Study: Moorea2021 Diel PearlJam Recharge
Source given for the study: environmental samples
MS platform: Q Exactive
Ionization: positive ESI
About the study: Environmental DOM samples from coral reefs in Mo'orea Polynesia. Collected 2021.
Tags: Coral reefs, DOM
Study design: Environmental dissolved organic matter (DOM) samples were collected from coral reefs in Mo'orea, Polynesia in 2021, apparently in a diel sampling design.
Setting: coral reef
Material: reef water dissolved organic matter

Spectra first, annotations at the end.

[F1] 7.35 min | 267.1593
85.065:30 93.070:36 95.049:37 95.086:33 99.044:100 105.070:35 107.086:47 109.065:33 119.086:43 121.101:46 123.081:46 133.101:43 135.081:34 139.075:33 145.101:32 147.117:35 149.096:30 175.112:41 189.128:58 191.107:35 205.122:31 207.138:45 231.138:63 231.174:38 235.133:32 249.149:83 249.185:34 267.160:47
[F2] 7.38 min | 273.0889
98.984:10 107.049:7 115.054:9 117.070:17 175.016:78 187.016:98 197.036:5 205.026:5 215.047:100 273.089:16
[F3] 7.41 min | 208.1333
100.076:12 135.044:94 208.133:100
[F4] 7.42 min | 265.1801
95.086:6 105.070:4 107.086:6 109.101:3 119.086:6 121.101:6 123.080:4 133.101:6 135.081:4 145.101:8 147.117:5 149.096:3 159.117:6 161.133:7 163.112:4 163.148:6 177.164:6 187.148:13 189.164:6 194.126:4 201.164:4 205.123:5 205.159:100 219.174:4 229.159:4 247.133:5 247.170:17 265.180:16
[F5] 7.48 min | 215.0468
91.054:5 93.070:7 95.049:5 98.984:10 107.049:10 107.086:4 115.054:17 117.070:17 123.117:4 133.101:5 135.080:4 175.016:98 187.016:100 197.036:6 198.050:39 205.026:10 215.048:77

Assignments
F1 (267.1593): The ion is C15H23O4+.
Peak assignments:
- 85.065 C5H9O+ (loss of C10H14O3)
- 93.070 C7H9+ (loss of C8H14O4)
- 95.049 C6H7O+ (loss of C9H16O3)
- 95.086 C7H11+ (loss of C8H12O4)
- 99.044 C5H7O2+ (loss of C10H16O2)
- 105.070 C8H9+ (loss of C7H14O4)
- 107.086 C8H11+ (loss of C7H12O4)
- 109.065 C7H9O+ (loss of C8H14O3)
- 119.086 C9H11+ (loss of C6H12O4)
- 121.101 C9H13+ (loss of C6H10O4)
- 123.081 C8H11O+ (loss of C7H12O3)
- 133.101 C10H13+ (loss of C5H10O4)
- 135.081 C9H11O+ (loss of C6H12O3)
- 139.075 C8H11O2+ (loss of C7H12O2)
- 145.101 C11H13+ (loss of C4H10O4)
- 147.117 C11H15+ (loss of C4H8O4)
- 149.096 C10H13O+ (loss of C5H10O3)
- 175.112 C12H15O+ (loss of C3H8O3)
- 189.128 C13H17O+ (loss of C2H6O3)
- 191.107 C12H15O2+ (loss of C3H8O2)
- 205.122 C13H17O2+ (loss of C2H6O2)
- 207.138 C13H19O2+ (loss of C2H4O2)
- 231.138 C15H19O2+ (loss of 2 H2O)
- 235.133 C14H19O3+ (loss of CH4O)
- 249.149 C15H21O3+ (loss of H2O)
- 267.160 precursor
F2 (273.0889): The ion is C14H18KO3+. Another ion of the same compound would help confirm this.
Peak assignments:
- 98.984 C2H4KO2+ (loss of C12H14O)
- 107.049 C7H7O+ (loss of C7H11KO2)
- 115.054 C9H7+ (loss of C5H11KO3)
- 117.070 C9H9+ (loss of C5H9KO3)
- 175.016 C8H8KO2+ (loss of C6H10O)
- 187.016 C9H8KO2+ (loss of C5H10O)
- 197.036 C11H10KO+ (loss of C3H8O2)
- 205.026 C9H10KO3+ (loss of C5H8)
- 215.047 C11H12KO2+ (loss of C3H6O)
- 273.089 precursor
F3 (208.1333): The ion is C12H18NO2+.
Peak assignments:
- 100.076 C5H10NO+ (loss of C7H8O)
- 135.044 C8H7O2+ (loss of C4H11N)
- 208.133 precursor
F4 (265.1801): The ion is C16H25O3+.
Peak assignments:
- 95.086 C7H11+ (loss of C9H14O3)
- 105.070 C8H9+ (loss of C8H16O3)
- 107.086 C8H11+ (loss of C8H14O3)
- 119.086 C9H11+ (loss of C7H14O3)
- 121.101 C9H13+ (loss of C7H12O3)
- 123.080 C8H11O+ (loss of C8H14O2)
- 133.101 C10H13+ (loss of C6H12O3)
- 145.101 C11H13+ (loss of C5H12O3)
- 147.117 C11H15+ (loss of C5H10O3)
- 159.117 C12H15+ (loss of C4H10O3)
- 161.133 C12H17+ (loss of C4H8O3)
- 163.112 C11H15O+ (loss of C5H10O2)
- 163.148 C12H19+ (loss of C4H6O3)
- 177.164 C13H21+ (loss of C3H4O3)
- 187.148 C14H19+ (loss of C2H6O3)
- 189.164 C14H21+ (loss of C2H4O3)
- 205.123 C13H17O2+ (loss of C3H8O)
- 205.159 C14H21O+ (loss of C2H4O2)
- 247.170 C16H23O2+ (loss of H2O)
- 265.180 precursor
F5 (215.0468): Ion C9H12O4P+, likely [M+H]+ of C9H11O4P; structure open.
Peak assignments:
- 91.054 C7H7+ (loss of C2H5O4P)
- 93.070 C7H9+ (loss of C2H3O4P)
- 95.049 C6H7O+ (loss of C3H5O3P)
- 98.984 H4O4P+ (loss of C9H8)
- 107.049 C7H7O+ (loss of C2H5O3P)
- 115.054 C9H7+ (loss of H5O4P)
- 117.070 C9H9+ (loss of H3PO4)
- 175.016 C6H8O4P+ (loss of C3H4)
- 187.016 C7H8O4P+ (loss of C2H4)
- 197.036 C9H10O3P+ (loss of H2O)
- 215.048 precursor
